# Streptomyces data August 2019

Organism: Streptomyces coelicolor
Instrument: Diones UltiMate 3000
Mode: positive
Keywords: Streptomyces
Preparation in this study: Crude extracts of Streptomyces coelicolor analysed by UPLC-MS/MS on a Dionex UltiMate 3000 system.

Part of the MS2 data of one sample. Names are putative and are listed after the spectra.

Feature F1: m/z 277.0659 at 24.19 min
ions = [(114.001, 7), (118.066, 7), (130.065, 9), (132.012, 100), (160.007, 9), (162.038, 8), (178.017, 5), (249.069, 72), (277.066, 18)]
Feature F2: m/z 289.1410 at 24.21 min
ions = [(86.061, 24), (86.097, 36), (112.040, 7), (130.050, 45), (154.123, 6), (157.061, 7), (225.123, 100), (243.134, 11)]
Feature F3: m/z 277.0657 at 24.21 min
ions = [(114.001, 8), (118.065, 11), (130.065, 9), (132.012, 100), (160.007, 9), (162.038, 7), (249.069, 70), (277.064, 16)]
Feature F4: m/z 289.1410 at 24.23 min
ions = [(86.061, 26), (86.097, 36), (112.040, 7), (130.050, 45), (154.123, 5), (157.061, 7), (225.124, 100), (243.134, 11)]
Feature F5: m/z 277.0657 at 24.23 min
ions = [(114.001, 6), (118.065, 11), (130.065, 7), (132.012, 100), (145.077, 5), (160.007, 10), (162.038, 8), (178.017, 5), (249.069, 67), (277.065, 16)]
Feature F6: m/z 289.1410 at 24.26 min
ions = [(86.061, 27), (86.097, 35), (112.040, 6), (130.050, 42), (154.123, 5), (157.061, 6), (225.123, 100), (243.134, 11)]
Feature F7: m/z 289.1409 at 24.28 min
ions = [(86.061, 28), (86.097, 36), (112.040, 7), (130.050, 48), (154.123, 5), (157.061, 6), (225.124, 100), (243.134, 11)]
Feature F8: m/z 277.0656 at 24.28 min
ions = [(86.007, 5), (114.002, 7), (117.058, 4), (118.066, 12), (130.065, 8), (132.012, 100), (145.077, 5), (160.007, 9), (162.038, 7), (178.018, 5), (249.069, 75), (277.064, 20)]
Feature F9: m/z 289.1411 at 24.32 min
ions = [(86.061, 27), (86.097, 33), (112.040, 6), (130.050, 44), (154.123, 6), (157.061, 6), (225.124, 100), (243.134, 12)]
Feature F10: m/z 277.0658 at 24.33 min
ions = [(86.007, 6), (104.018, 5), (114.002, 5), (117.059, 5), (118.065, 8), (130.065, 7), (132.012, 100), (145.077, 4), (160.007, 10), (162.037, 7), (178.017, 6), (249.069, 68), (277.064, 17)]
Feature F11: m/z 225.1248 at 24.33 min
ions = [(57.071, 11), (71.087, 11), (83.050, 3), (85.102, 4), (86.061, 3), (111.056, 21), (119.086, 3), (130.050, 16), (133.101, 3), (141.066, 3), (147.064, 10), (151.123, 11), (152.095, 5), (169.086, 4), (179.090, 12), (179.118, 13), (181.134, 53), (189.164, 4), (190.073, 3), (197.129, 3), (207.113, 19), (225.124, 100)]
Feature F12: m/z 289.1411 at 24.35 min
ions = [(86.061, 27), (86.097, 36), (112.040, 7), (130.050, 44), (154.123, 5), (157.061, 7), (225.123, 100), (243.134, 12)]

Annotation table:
F1 (277.0659): Likely formula C13H12N2O3S ([M+H]+, ion C13H13N2O3S+).
Peak assignments: m/z 114.001 C4H4NOS+ loss of C9H9NO2; m/z 118.066 C8H8N+ loss of C5H5NO3S; m/z 130.065 C9H8N+ loss of C4H5NO3S; m/z 132.012 C4H6NO2S+ loss of C9H7NO; m/z 160.007 C5H6NO3S+ loss of C8H7N; m/z 162.038 C9H8NS+ loss of C4H5NO3; m/z 249.069 C12H13N2O2S+ loss of CO; m/z 277.066 C13H13N2O3S+ precursor
Chance of each structure for C13H12N2O3S [M+H]+: O=C(O)C1CSC(c2c[nH]c3ccccc23)C(=O)N1 (in silico): 0.09; O=C(O)C1CSC(=O)C(c2c[nH]c3ccccc23)N1 (in silico): 0.04; not listed: 0.87
F2 (289.1410): Likely formula C12H20N2O6 ([M+H]+, ion C12H21N2O6+). Class: Carboxylic acids and derivatives.
Peak assignments: m/z 86.061 C4H8NO+; m/z 86.097 C5H12N+; m/z 112.040 C5H6NO2+ loss of C7H15NO4; m/z 130.050 C5H8NO3+ loss of C7H13NO3; m/z 154.123 C9H16NO+ loss of C3H5NO5; m/z 157.061 C6H9N2O3+ loss of C6H12O3; m/z 225.123 C11H17N2O3+ loss of CH2O2 + H2O; m/z 243.134 C11H19N2O4+ loss of CH2O2
F3 (277.0657): Likely formula C13H12N2O3S ([M+H]+, ion C13H13N2O3S+).
Peak assignments: m/z 114.001 C4H4NOS+ loss of C9H9NO2; m/z 118.065 C8H8N+ loss of C5H5NO3S; m/z 130.065 C9H8N+ loss of C4H5NO3S; m/z 132.012 C4H6NO2S+ loss of C9H7NO; m/z 160.007 C5H6NO3S+ loss of C8H7N; m/z 162.038 C9H8NS+ loss of C4H5NO3; m/z 249.069 C12H13N2O2S+ loss of CO; m/z 277.064 C13H13N2O3S+ precursor
Chance of each structure for C13H12N2O3S [M+H]+: O=C(O)C1CSC(c2c[nH]c3ccccc23)C(=O)N1 (in silico): 0.09; O=C(O)C1CSC(=O)C(c2c[nH]c3ccccc23)N1 (in silico): 0.04; not listed: 0.87
F4 (289.1410): Likely formula C12H20N2O6 ([M+H]+, ion C12H21N2O6+). Class: Carboxylic acids and derivatives.
Peak assignments: m/z 86.061 C4H8NO+; m/z 86.097 C5H12N+; m/z 112.040 C5H6NO2+ loss of C7H15NO4; m/z 130.050 C5H8NO3+ loss of C7H13NO3; m/z 154.123 C9H16NO+ loss of C3H5NO5; m/z 157.061 C6H9N2O3+ loss of C6H12O3; m/z 225.124 C11H17N2O3+ loss of CH2O2 + H2O; m/z 243.134 C11H19N2O4+ loss of CH2O2
F5 (277.0657): Likely formula C13H12N2O3S ([M+H]+, ion C13H13N2O3S+).
Peak assignments: m/z 114.001 C4H4NOS+ loss of C9H9NO2; m/z 118.065 C8H8N+ loss of C5H5NO3S; m/z 130.065 C9H8N+ loss of C4H5NO3S; m/z 132.012 C4H6NO2S+ loss of C9H7NO; m/z 145.077 C9H9N2+ loss of C4H4O3S; m/z 160.007 C5H6NO3S+ loss of C8H7N; m/z 162.038 C9H8NS+ loss of C4H5NO3; m/z 249.069 C12H13N2O2S+ loss of CO; m/z 277.065 C13H13N2O3S+ precursor
Chance of each structure for C13H12N2O3S [M+H]+: O=C(O)C1CSC(c2c[nH]c3ccccc23)C(=O)N1 (in silico): 0.09; O=C(O)C1CSC(=O)C(c2c[nH]c3ccccc23)N1 (in silico): 0.04; not listed: 0.87
F6 (289.1410): Likely formula C12H20N2O6 ([M+H]+, ion C12H21N2O6+). Class: Carboxylic acids and derivatives.
Peak assignments: m/z 86.061 C4H8NO+; m/z 86.097 C5H12N+; m/z 112.040 C5H6NO2+ loss of C7H15NO4; m/z 130.050 C5H8NO3+ loss of C7H13NO3; m/z 154.123 C9H16NO+ loss of C3H5NO5; m/z 157.061 C6H9N2O3+ loss of C6H12O3; m/z 225.123 C11H17N2O3+ loss of CH2O2 + H2O; m/z 243.134 C11H19N2O4+ loss of CH2O2
F7 (289.1409): Likely formula C12H20N2O6 ([M+H]+, ion C12H21N2O6+). Class: Carboxylic acids and derivatives.
Peak assignments: m/z 86.061 C4H8NO+; m/z 86.097 C5H12N+; m/z 112.040 C5H6NO2+ loss of C7H15NO4; m/z 130.050 C5H8NO3+ loss of C7H13NO3; m/z 154.123 C9H16NO+ loss of C3H5NO5; m/z 157.061 C6H9N2O3+ loss of C6H12O3; m/z 225.124 C11H17N2O3+ loss of CH2O2 + H2O; m/z 243.134 C11H19N2O4+ loss of CH2O2
F8 (277.0656): Likely formula C13H12N2O3S ([M+H]+, ion C13H13N2O3S+).
Peak assignments: m/z 86.007 C3H4NS+ loss of C10H9NO3; m/z 114.002 C4H4NOS+ loss of C9H9NO2; m/z 118.066 C8H8N+ loss of C5H5NO3S; m/z 130.065 C9H8N+ loss of C4H5NO3S; m/z 132.012 C4H6NO2S+ loss of C9H7NO; m/z 145.077 C9H9N2+ loss of C4H4O3S; m/z 160.007 C5H6NO3S+ loss of C8H7N; m/z 162.038 C9H8NS+ loss of C4H5NO3; m/z 249.069 C12H13N2O2S+ loss of CO; m/z 277.064 C13H13N2O3S+ precursor
Chance of each structure for C13H12N2O3S [M+H]+: O=C(O)C1CSC(c2c[nH]c3ccccc23)C(=O)N1 (in silico): 0.09; O=C(O)C1CSC(=O)C(c2c[nH]c3ccccc23)N1 (in silico): 0.04; not listed: 0.87
F9 (289.1411): Likely formula C12H20N2O6 ([M+H]+, ion C12H21N2O6+). Class: Carboxylic acids and derivatives.
Peak assignments: m/z 86.061 C4H8NO+; m/z 86.097 C5H12N+; m/z 112.040 C5H6NO2+ loss of C7H15NO4; m/z 130.050 C5H8NO3+ loss of C7H13NO3; m/z 154.123 C9H16NO+ loss of C3H5NO5; m/z 157.061 C6H9N2O3+ loss of C6H12O3; m/z 225.124 C11H17N2O3+ loss of CH2O2 + H2O; m/z 243.134 C11H19N2O4+ loss of CH2O2
F10 (277.0658): Likely formula C13H12N2O3S ([M+H]+, ion C13H13N2O3S+).
Peak assignments: m/z 86.007 C3H4NS+ loss of C10H9NO3; m/z 104.018 C3H6NOS+ loss of C10H7NO2; m/z 114.002 C4H4NOS+ loss of C9H9NO2; m/z 118.065 C8H8N+ loss of C5H5NO3S; m/z 130.065 C9H8N+ loss of C4H5NO3S; m/z 132.012 C4H6NO2S+ loss of C9H7NO; m/z 145.077 C9H9N2+ loss of C4H4O3S; m/z 160.007 C5H6NO3S+ loss of C8H7N; m/z 162.037 C9H8NS+ loss of C4H5NO3; m/z 249.069 C12H13N2O2S+ loss of CO; m/z 277.064 C13H13N2O3S+ precursor
Chance of each structure for C13H12N2O3S [M+H]+: O=C(O)C1CSC(c2c[nH]c3ccccc23)C(=O)N1 (in silico): 0.09; O=C(O)C1CSC(=O)C(c2c[nH]c3ccccc23)N1 (in silico): 0.04; not listed: 0.87
F11 (225.1248): The ion is C11H17N2O3+.
Peak assignments: m/z 57.071 C4H9+ loss of C7H8N2O3; m/z 71.087 C5H11+ loss of C6H6N2O3; m/z 83.050 C5H7O+ loss of C6H10N2O2; m/z 85.102 C6H13+ loss of C5H4N2O3; m/z 86.061 C4H8NO+ loss of C7H9NO2; m/z 111.056 C5H7N2O+ loss of C6H10O2; m/z 119.086 C9H11+ loss of C2H6N2O3; m/z 130.050 C5H8NO3+ loss of C6H9N; m/z 133.101 C10H13+ loss of CH4N2O3; m/z 141.066 C6H9N2O2+ loss of C5H8O; m/z 151.123 C9H15N2+ loss of C2H2O3; m/z 169.086 C9H13O3+ loss of C2H4N2; m/z 179.118 C10H15N2O+ loss of CH2O2; m/z 181.134 C10H17N2O+ loss of CO2; m/z 197.129 C10H17N2O2+ loss of CO; m/z 207.113 C11H15N2O2+ loss of H2O; m/z 225.124 C11H17N2O3+ precursor
F12 (289.1411): Likely formula C12H20N2O6 ([M+H]+, ion C12H21N2O6+). Class: Carboxylic acids and derivatives.
Peak assignments: m/z 86.061 C4H8NO+; m/z 86.097 C5H12N+; m/z 112.040 C5H6NO2+ loss of C7H15NO4; m/z 130.050 C5H8NO3+ loss of C7H13NO3; m/z 154.123 C9H16NO+ loss of C3H5NO5; m/z 157.061 C6H9N2O3+ loss of C6H12O3; m/z 225.123 C11H17N2O3+ loss of CH2O2 + H2O; m/z 243.134 C11H19N2O4+ loss of CH2O2
